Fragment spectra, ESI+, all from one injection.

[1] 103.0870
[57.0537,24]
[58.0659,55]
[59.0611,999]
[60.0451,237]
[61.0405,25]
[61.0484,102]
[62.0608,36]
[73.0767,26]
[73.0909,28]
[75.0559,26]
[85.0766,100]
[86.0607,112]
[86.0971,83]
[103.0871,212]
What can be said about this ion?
C4H11N2O+; most likely C4H10N2O as [M+H]+. No structure assigned. Estimated probability 0.91. Retention time: 18.2 min.
Fragment ions: 58.0659 C3H8N+; 59.0611 C2H7N2+; 60.0451 C2H6NO+; 85.0766 C4H9N2+; 86.0607 C4H8NO+; 103.0871 C4H11N2O+ (precursor)
Possible structures for C4H10N2O [M+H]+ (probability): 2,5-dimethyl-1,3,4-oxadiazolidine, CC1NNC(C)O1: 9%; 3,5-dimethyl-1,2,4-oxadiazolidine, CC1NOC(C)N1: 3%; something else: 88%

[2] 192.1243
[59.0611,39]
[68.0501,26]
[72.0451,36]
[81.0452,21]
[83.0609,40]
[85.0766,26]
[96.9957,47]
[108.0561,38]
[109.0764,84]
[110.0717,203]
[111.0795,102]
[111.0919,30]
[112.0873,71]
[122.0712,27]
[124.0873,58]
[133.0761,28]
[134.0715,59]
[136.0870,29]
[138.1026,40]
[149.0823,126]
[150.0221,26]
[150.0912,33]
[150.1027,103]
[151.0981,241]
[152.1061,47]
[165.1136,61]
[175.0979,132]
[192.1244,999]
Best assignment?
The ion is C9H14N5+. Estimated probability 0.98. Retention time: 18.2 min.
Fragment ions: 59.0611 C2H7N2+; 68.0501 C4H6N+; 81.0452 C4H5N2+; 83.0609 C4H7N2+; 85.0766 C4H9N2+; 108.0561 C5H6N3+; 109.0764 C6H9N2+; 110.0717 C5H8N3+; 111.0919 C6H11N2+; 112.0873 C5H10N3+; 122.0712 C6H8N3+; 124.0873 C6H10N3+; 133.0761 C8H9N2+; 134.0715 C7H8N3+; 136.0870 C7H10N3+; 138.1026 C7H12N3+; 149.0823 C7H9N4+; 150.0912 C7H10N4+•; 150.1027 C8H12N3+; 151.0981 C7H11N4+; 152.1061 C7H12N4+•; 165.1136 C8H13N4+; 175.0979 C9H11N4+; 192.1244 C9H14N5+ (precursor)

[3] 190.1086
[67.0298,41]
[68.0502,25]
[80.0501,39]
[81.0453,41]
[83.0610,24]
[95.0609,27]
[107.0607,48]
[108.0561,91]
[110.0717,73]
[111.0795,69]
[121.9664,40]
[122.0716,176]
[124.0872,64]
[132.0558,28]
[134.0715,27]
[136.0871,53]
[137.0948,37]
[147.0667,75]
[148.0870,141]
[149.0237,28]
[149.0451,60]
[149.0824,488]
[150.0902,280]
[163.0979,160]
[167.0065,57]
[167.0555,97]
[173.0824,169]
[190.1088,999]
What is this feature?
The ion is C9H12N5+. Estimated probability 0.99. Retention time: 18.2 min.
Fragment ions: 67.0298 C3H3N2+; 68.0502 C4H6N+; 80.0501 C5H6N+; 81.0453 C4H5N2+; 83.0610 C4H7N2+; 95.0609 C5H7N2+; 107.0607 C6H7N2+; 108.0561 C5H6N3+; 110.0717 C5H8N3+; 122.0716 C6H8N3+; 124.0872 C6H10N3+; 132.0558 C7H6N3+; 134.0715 C7H8N3+; 136.0871 C7H10N3+; 147.0667 C7H7N4+; 148.0870 C8H10N3+; 149.0824 C7H9N4+; 150.0902 C7H10N4+•; 163.0979 C8H11N4+; 173.0824 C9H9N4+; 190.1088 C9H12N5+ (precursor)

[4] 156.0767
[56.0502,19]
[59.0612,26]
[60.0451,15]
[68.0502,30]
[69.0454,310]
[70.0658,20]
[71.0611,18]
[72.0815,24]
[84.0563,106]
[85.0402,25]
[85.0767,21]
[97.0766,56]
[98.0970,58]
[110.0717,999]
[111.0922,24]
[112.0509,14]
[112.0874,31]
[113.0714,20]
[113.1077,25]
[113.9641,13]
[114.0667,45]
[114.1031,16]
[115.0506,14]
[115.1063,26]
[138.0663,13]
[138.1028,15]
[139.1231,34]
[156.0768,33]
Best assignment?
C6H10N3O2+; most likely C6H9N3O2 as [M+H]+. No structure assigned. Estimated probability 0.87. Retention time: 18.2 min.
Fragment ions: 69.0454 C3H5N2+; 84.0563 C3H6N3+; 97.0766 C5H9N2+; 110.0717 C5H8N3+; 114.0667 C4H8N3O+; 156.0768 C6H10N3O2+ (precursor)
Possible structures for C6H9N3O2 [M+H]+ (probability): histidine, NC(Cc1c[nH]cn1)C(=O)O: 13%; 3-(1-Pyrazolyl)-alanine, NC(Cn1cccn1)C(=O)O: 7%; 2-(pyrazol-1-ylamino)propanoic acid, CC(Nn1cccn1)C(=O)O: 7%; something else: 73%

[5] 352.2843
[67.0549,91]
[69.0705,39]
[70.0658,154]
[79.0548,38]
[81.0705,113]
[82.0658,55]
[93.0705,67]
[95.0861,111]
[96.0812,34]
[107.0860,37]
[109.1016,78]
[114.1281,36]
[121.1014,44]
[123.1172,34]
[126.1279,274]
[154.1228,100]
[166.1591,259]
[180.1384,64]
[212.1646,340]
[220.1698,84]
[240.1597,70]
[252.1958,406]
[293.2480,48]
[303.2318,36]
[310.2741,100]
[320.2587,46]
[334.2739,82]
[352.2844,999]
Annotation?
The ion is C21H38NO3+. Estimated probability 0.99. Retention time: 18.3 min.
Fragment ions: 67.0549 C5H7+; 69.0705 C5H9+; 70.0658 C4H8N+; 79.0548 C6H7+; 81.0705 C6H9+; 82.0658 C5H8N+; 93.0705 C7H9+; 95.0861 C7H11+; 96.0812 C6H10N+; 107.0860 C8H11+; 109.1016 C8H13+; 114.1281 C7H16N+; 121.1014 C9H13+; 123.1172 C9H15+; 126.1279 C8H16N+; 154.1228 C9H16NO+; 166.1591 C11H20N+; 180.1384 C11H18NO+; 212.1646 C12H22NO2+; 220.1698 C14H22NO+; 240.1597 C13H22NO3+; 252.1958 C15H26NO2+; 293.2480 C19H33O2+; 303.2318 C20H31O2+; 310.2741 C19H36NO2+; 320.2587 C20H34NO2+; 334.2739 C21H36NO2+; 352.2844 C21H38NO3+ (precursor)

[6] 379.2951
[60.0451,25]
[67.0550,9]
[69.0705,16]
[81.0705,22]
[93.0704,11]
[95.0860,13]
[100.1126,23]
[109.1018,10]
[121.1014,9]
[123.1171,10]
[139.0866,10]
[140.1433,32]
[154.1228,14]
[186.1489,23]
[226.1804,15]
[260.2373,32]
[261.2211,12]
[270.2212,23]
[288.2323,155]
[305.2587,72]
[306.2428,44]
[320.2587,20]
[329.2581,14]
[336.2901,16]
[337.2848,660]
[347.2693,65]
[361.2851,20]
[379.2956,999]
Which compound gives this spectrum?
Ion formula probably C22H39N2O3+. Estimated probability 0.89. Retention time: 18.3 min.
Fragment ions: 140.1433 C9H18N+; 260.2373 C18H30N+; 288.2323 C19H30NO+; 305.2587 C19H33N2O+; 306.2428 C19H32NO2+; 337.2848 C20H37N2O2+; 347.2693 C21H35N2O2+; 379.2956 C22H39N2O3+ (precursor)

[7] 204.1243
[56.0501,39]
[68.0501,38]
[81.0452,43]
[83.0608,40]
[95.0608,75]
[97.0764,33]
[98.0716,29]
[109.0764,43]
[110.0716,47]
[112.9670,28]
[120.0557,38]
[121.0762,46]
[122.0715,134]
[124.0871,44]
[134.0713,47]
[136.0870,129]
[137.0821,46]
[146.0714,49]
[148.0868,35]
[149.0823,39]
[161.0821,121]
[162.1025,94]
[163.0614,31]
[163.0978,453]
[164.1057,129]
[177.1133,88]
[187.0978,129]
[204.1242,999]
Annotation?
The ion is C10H14N5+. Estimated probability 1.00. Retention time: 18.3 min.
Fragment ions: 56.0501 C3H6N+; 68.0501 C4H6N+; 81.0452 C4H5N2+; 83.0608 C4H7N2+; 95.0608 C5H7N2+; 97.0764 C5H9N2+; 98.0716 C4H8N3+; 109.0764 C6H9N2+; 110.0716 C5H8N3+; 120.0557 C6H6N3+; 121.0762 C7H9N2+; 122.0715 C6H8N3+; 124.0871 C6H10N3+; 134.0713 C7H8N3+; 136.0870 C7H10N3+; 137.0821 C6H9N4+; 146.0714 C8H8N3+; 148.0868 C8H10N3+; 149.0823 C7H9N4+; 161.0821 C8H9N4+; 162.1025 C9H12N3+; 163.0978 C8H11N4+; 164.1057 C8H12N4+•; 187.0978 C10H11N4+; 204.1242 C10H14N5+ (precursor)

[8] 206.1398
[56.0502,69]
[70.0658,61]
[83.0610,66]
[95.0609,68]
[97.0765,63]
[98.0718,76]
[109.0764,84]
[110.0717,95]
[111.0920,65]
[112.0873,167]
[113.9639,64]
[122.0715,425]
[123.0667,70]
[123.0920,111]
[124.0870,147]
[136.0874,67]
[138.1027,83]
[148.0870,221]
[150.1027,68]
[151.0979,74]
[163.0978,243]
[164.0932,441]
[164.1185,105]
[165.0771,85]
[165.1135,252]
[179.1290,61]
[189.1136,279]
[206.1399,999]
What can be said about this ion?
Ion formula probably C10H16N5+. Estimated probability 0.80. Retention time: 18.3 min.
Fragment ions: 56.0502 C3H6N+; 70.0658 C4H8N+; 83.0610 C4H7N2+; 95.0609 C5H7N2+; 97.0765 C5H9N2+; 98.0718 C4H8N3+; 109.0764 C6H9N2+; 110.0717 C5H8N3+; 111.0920 C6H11N2+; 112.0873 C5H10N3+; 122.0715 C6H8N3+; 123.0667 C5H7N4+; 123.0920 C7H11N2+; 124.0870 C6H10N3+; 136.0874 C7H10N3+; 138.1027 C7H12N3+; 148.0870 C8H10N3+; 150.1027 C8H12N3+; 151.0979 C7H11N4+; 163.0978 C8H11N4+; 164.0932 C7H10N5+; 164.1185 C9H14N3+; 165.1135 C8H13N4+; 179.1290 C9H15N4+; 189.1136 C10H13N4+; 206.1399 C10H16N5+ (precursor)

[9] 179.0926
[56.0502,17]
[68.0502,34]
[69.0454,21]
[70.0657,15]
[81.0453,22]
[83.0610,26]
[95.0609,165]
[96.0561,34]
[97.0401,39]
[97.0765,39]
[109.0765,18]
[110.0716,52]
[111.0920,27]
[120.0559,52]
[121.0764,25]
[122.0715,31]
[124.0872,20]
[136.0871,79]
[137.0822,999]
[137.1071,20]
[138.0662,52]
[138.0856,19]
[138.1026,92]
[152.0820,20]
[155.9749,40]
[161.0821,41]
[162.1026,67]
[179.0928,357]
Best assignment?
The ion is C8H11N4O+. Estimated probability 0.96. Retention time: 18.3 min.
Fragment ions: 95.0609 C5H7N2+; 110.0716 C5H8N3+; 120.0559 C6H6N3+; 136.0871 C7H10N3+; 137.0822 C6H9N4+; 138.0662 C6H8N3O+; 161.0821 C8H9N4+; 179.0928 C8H11N4O+ (precursor)

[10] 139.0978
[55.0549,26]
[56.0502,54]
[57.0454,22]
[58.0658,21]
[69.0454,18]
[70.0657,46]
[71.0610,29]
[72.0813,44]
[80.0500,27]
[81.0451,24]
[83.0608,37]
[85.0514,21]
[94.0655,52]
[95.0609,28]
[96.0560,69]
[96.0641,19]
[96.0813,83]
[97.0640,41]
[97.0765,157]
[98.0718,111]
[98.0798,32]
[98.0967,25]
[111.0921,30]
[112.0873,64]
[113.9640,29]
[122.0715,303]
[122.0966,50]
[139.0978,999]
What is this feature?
The ion is C6H11N4+. Estimated probability 1.00. Retention time: 18.3 min.
Fragment ions: 55.0549 C4H7+; 56.0502 C3H6N+; 57.0454 C2H5N2+; 58.0658 C3H8N+; 69.0454 C3H5N2+; 70.0657 C4H8N+; 71.0610 C3H7N2+; 72.0813 C4H10N+; 80.0500 C5H6N+; 81.0451 C4H5N2+; 83.0608 C4H7N2+; 95.0609 C5H7N2+; 96.0560 C4H6N3+; 97.0765 C5H9N2+; 98.0718 C4H8N3+; 112.0873 C5H10N3+; 122.0715 C6H8N3+; 139.0978 C6H11N4+ (precursor)

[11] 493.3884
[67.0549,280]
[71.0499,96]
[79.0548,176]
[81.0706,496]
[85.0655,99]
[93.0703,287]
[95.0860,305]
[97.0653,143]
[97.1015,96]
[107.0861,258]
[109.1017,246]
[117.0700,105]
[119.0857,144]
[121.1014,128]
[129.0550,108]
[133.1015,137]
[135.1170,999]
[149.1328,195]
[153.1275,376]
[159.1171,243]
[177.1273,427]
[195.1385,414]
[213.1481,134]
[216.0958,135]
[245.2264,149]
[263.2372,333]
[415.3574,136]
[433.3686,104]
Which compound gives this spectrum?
Ion formula probably C30H53O5+. Estimated probability 0.88. Retention time: 18.3 min.
Fragment ions: 67.0549 C5H7+; 71.0499 C4H7O+; 79.0548 C6H7+; 81.0706 C6H9+; 85.0655 C5H9O+; 93.0703 C7H9+; 95.0860 C7H11+; 97.0653 C6H9O+; 97.1015 C7H13+; 107.0861 C8H11+; 109.1017 C8H13+; 117.0700 C9H9+; 119.0857 C9H11+; 121.1014 C9H13+; 129.0550 C6H9O3+; 133.1015 C10H13+; 135.1170 C10H15+; 149.1328 C11H17+; 153.1275 C10H17O+; 159.1171 C12H15+; 177.1273 C12H17O+; 195.1385 C12H19O2+; 245.2264 C18H29+; 263.2372 C18H31O+; 415.3574 C28H47O2+; 433.3686 C28H49O3+
Possible structures for C30H52O5 [M+H]+ (probability): Teurilene, CC(C)=CCCC(C)(O)C1CCC(C)(C2CCC(C3(C)CCC(C(C)(O)CCC=C(C)C)O3)O2)O1: 14%; CC(C)=CCCC(C)=CCCC(C)(O)C1CCC(C2(C)CCC(C3(C)CCC(C(C)(C)O)O3)O2)O1: 4%; something else: 82%

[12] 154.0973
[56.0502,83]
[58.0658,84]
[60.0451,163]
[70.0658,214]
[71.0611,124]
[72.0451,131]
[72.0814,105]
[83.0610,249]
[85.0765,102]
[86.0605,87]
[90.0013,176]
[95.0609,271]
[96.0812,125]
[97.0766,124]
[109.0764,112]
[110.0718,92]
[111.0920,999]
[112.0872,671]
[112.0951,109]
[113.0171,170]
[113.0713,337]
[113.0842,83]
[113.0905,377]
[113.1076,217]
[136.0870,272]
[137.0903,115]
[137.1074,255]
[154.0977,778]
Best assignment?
The ion is C7H12N3O+. Estimated probability 1.00. Retention time: 18.3 min.
Fragment ions: 56.0502 C3H6N+; 58.0658 C3H8N+; 60.0451 C2H6NO+; 70.0658 C4H8N+; 71.0611 C3H7N2+; 72.0451 C3H6NO+; 72.0814 C4H10N+; 83.0610 C4H7N2+; 85.0765 C4H9N2+; 86.0605 C4H8NO+; 95.0609 C5H7N2+; 96.0812 C6H10N+; 97.0766 C5H9N2+; 109.0764 C6H9N2+; 110.0718 C5H8N3+; 111.0920 C6H11N2+; 112.0872 C5H10N3+; 113.0713 C5H9N2O+; 136.0870 C7H10N3+; 154.0977 C7H12N3O+ (precursor)

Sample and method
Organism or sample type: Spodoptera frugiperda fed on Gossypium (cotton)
Mass spectrometer: Q Exactive
Preparation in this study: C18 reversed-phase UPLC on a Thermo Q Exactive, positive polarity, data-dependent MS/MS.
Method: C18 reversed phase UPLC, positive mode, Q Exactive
Material: larval faeces
Title: Massive Cotton pos gutcontent faeces
MassIVE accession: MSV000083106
